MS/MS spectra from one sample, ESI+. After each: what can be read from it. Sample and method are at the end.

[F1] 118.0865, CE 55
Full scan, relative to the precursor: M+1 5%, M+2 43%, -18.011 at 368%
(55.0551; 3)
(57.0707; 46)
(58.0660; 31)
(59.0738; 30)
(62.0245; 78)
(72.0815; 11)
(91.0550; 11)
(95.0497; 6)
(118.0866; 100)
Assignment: Composition C5H12NO2+; not identified further. Confidence 0.99. Observed at 648 s.
Peak assignments: 57.0707 C4H9+; 58.0660 C3H8N+; 62.0245 CH4NO2+; 72.0815 C4H10N+; 118.0866 C5H12NO2+ precursor

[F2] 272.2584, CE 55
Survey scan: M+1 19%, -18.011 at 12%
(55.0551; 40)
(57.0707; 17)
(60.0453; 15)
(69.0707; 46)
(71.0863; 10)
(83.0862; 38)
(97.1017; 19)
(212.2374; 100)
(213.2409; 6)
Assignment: Ion C16H34NO2+, likely [M+H]+ of C16H33NO2; structure open. Likely class: Carboxylic acids and derivatives. Confidence 0.94. Observed at 648 s.
Peak assignments: 55.0551 C4H7+; 57.0707 C4H9+; 60.0453 C2H6NO+; 69.0707 C5H9+; 71.0863 C5H11+; 83.0862 C6H11+; 97.1017 C7H13+; 212.2374 C14H30N+

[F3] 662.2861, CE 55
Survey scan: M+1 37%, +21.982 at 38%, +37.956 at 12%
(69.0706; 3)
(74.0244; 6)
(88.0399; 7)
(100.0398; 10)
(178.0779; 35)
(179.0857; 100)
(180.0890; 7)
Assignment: Best formula C29H37F2N9O7 as [M+H]+; not identified further. Observed at 644 s.
Peak assignments: 74.0244 C2H4NO2+; 88.0399 C3H6NO2+; 100.0398 C4H6NO2+; 178.0779 C9H9FN3+

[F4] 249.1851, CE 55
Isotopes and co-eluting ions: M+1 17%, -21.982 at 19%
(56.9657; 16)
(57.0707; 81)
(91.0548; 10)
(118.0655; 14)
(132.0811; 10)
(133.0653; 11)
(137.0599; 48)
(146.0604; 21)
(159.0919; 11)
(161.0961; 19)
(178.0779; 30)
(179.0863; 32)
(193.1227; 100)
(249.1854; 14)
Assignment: Composition C16H25O2+; not identified further. Confidence 0.98. Observed at 650 s.
Peak assignments: 57.0707 C4H9+; 91.0548 C7H7+; 133.0653 C9H9O+; 137.0599 C8H9O2+; 161.0961 C11H13O+; 193.1227 C12H17O2+; 249.1854 C16H25O2+ precursor

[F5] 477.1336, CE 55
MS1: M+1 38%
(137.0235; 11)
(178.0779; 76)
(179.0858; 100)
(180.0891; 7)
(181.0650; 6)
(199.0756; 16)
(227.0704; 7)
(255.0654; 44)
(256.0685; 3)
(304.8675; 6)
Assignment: No confident match or formula. Observed at 651 s.

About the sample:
Species: Bacteroides fragilis
Acquired on: Thermo Q-Exactive HF
Strain: ATCC 25285
Time: 24 h
Material: microbial cells
Method: Fmoc-derivatization-LC-HRMS
Treatment: 13C-labelled inulin tracer
This injection: sample source: Bacteroides fragilis cells
Title: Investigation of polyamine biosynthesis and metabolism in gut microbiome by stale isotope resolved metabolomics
